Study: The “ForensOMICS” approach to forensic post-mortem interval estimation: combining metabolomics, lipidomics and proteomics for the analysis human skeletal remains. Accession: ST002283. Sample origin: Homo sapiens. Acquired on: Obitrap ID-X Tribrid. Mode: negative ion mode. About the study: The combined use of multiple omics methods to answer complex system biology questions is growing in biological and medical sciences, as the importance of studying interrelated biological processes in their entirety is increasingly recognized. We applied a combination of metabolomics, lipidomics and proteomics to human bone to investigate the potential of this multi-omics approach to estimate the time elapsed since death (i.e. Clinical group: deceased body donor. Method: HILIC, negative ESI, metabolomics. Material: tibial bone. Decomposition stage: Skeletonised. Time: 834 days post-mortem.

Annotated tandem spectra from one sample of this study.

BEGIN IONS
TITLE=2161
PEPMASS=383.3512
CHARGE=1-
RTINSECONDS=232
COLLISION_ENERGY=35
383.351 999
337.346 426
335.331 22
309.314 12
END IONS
Ion formula C24H47O3-; adduct and structure open. Likely class: Fatty Acyls. Estimated probability 1.00.
Fragment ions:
- 335.331 C23H43O-
- 337.346 C23H45O-
- 383.351 C24H47O3- precursor

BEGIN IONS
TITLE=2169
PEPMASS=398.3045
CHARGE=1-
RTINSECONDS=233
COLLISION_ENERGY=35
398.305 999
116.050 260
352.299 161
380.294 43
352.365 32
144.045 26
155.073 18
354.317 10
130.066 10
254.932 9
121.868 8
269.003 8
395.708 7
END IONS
Best ion formula, uncertain: C26H40NO2-. Estimated probability 0.65.
Fragment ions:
- 116.050 C8H6N-
- 144.045 C9H6NO-
- 352.299 C25H38N-
- 354.317 C25H40N-
- 380.294 C26H38NO-
- 398.305 C26H40NO2- precursor

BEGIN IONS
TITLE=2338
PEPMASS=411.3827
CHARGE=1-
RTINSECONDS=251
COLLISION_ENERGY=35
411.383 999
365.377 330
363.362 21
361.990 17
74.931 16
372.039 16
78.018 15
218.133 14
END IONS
Ion formula C26H51O3-; adduct and structure open. Estimated probability 0.90.
Fragment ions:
- 363.362 C25H47O-
- 365.377 C25H49O-
- 411.383 C26H51O3- precursor

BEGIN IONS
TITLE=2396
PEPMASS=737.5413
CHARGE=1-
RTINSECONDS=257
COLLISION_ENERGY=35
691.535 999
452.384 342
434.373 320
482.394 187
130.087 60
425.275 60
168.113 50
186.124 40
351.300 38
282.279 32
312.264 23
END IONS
Ion formula C40H73N4O8-; adduct and structure open. Estimated probability 0.95.
Fragment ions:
- 130.087 C6H12NO2-
- 168.113 C8H14N3O-
- 186.124 C8H16N3O2-
- 425.275 C21H37N4O5-
- 434.373 C26H48N3O2-
- 691.535 C39H71N4O6-

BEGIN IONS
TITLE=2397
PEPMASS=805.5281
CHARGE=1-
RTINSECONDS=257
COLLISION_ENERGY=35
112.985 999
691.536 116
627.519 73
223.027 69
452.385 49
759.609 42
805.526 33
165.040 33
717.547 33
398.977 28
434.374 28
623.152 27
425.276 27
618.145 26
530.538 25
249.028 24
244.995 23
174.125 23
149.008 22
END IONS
Ion formula C41H74N4NaO10-; adduct and structure open. This ion alone may not settle the call. Estimated probability 0.94.
Fragment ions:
- 112.985 C2H2NaO4-
- 805.526 C41H74N4NaO10- precursor

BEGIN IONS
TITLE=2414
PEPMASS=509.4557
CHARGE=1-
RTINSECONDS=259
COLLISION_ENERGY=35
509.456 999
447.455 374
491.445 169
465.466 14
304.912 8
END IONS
Likely formula C32H62O4 ([M-H]-, ion C32H61O4-). Likely class: Fatty Acyls. Estimated probability 0.98.
Candidates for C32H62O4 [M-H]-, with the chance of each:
- 0.30 dotriacontanedioic acid, O=C(O)CCCCCCCCCCCCCCCCCCCCCCCCCCCCCCC(=O)O
- 0.04 15,16-dimethyltriacontanedioic acid, CC(CCCCCCCCCCCCCC(=O)O)C(C)CCCCCCCCCCCCCC(=O)O
- 0.66 something else
Fragment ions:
- 447.455 C31H59O-
- 491.445 C32H59O3-
- 509.456 C32H61O4- precursor

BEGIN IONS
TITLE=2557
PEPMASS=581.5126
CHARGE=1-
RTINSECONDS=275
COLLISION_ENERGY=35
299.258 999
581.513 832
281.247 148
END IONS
Likely formula C36H70O5 ([M-H]-, ion C36H69O5-). Likely class: Fatty Acyls. Estimated probability 0.97.
Candidates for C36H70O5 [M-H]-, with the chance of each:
- 0.07 12-(12-hydroxyoctadecanoyloxy)octadecanoic acid, CCCCCCC(O)CCCCCCCCCCC(=O)OC(CCCCCC)CCCCCCCCCCC(=O)O
- 0.04 12-(7-hydroxyoctadecanoyloxy)octadecanoic acid, CCCCCCCCCCCC(O)CCCCCC(=O)OC(CCCCCC)CCCCCCCCCCC(=O)O
- 0.89 something else
Fragment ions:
- 281.247 C18H33O2-
- 299.258 C18H35O3-
- 581.513 C36H69O5- precursor

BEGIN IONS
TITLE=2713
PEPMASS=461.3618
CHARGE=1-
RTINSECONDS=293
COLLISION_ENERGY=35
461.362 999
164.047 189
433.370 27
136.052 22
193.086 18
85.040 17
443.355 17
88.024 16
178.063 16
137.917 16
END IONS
Likely formula C29H50O4 ([M-H]-, ion C29H49O4-). Estimated probability 0.96.
Candidates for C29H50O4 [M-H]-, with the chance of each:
- 0.08 CC1=C(C)C(=O)C2(CCC(C)(O)CCCC(C)CCCC(C)CCCC(C)C)OC2(C)C1=O
- 0.08 CC(=O)C12OC(C)(CCCC(C)CCCC(C)CCCC(C)C)CCC1(O)C(=O)C(C)=C2C
- 0.04 CC1=C(C)C2(OO)OC(C)(CCCC(C)CCCC(C)CCCC(C)C)CCC2=C(C)C1=O
- 0.04 CC1=C(C)C(=O)C2(C)OC(C)(CCCC(C)CCCC(C)CCCC(C)C)CCC2(O)C1=O
- 0.03 Alpha-Tocospiro A, CC(=O)C1(O)C(C)=C(C)C(=O)C12CCC(C)(CCCC(C)CCCC(C)CCCC(C)C)O2
- 0.73 something else
Fragment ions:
- 193.086 C11H13O3-
- 433.370 C28H49O3-
- 443.355 C29H47O3-
- 461.362 C29H49O4- precursor

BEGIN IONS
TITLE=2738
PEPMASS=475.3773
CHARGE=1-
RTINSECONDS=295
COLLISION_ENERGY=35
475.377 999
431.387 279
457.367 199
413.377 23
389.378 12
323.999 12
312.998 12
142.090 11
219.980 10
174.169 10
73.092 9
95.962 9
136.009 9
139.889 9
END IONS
Likely formula C30H52O4 ([M-H]-, ion C30H51O4-). Estimated probability 0.98.
Fragment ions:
- 389.378 C27H49O-
- 413.377 C29H49O-
- 431.387 C29H51O2-
- 457.367 C30H49O3-
- 475.377 C30H51O4- precursor

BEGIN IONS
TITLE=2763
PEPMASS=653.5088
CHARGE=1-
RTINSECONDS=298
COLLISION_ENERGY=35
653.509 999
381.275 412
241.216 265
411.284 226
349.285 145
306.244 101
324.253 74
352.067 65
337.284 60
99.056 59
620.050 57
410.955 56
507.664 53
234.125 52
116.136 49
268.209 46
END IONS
Likely formula C37H70N2O7 ([M-H]-, ion C37H69N2O7-). Likely class: Carboxylic acids and derivatives. Estimated probability 0.96.
Candidates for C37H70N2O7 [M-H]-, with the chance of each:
- 0.48 CC(C)CCCCCCCCCCCC(=O)OC(CCCCCCCCCCCC(C)C)CC(=O)NCC(=O)NC(CO)C(=O)O
- 0.09 CCCC(C)CCCCCCCCCC(CC(=O)NCC(=O)NC(CO)C(=O)O)OC(=O)CCCCCCCCCCCC(C)C
- 0.08 NAGlySer 15:0/17:0, CCCCCCCCCCCCCCC(=O)OC(CCCCCCCC)CCCCCCCC(=O)NCC(=O)NC(CO)C(=O)O
- 0.35 something else
Fragment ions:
- 99.056 C4H7N2O-
- 241.216 C15H29O2-
- 306.244 C19H32NO2-
- 324.253 C19H34NO3-
- 337.284 C20H37N2O2-
- 349.285 C21H37N2O2-
- 381.275 C21H37N2O4-
- 411.284 C22H39N2O5-
- 653.509 C37H69N2O7- precursor

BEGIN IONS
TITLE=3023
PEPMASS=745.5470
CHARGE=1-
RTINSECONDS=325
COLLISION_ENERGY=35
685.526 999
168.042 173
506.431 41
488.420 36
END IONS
Fragments are those of a sphingomyelin. Mass fits SM 34:2;O2, C39H77N2O6P, as [M+HCOO]-.
Fragment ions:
- 168.042 C4H11NO4P-
- 506.431 C28H61NO4P-
- 685.526 C38H74N2O6P-

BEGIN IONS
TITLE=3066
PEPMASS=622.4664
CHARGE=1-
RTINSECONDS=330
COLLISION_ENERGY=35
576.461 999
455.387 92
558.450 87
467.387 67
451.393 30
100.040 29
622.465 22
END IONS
Ion formula C36H64NO7-; adduct and structure open. Estimated probability 0.99.
Fragment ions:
- 455.387 C31H51O2-
- 558.450 C35H60NO4-
- 576.461 C35H62NO5-
- 622.465 C36H64NO7- precursor
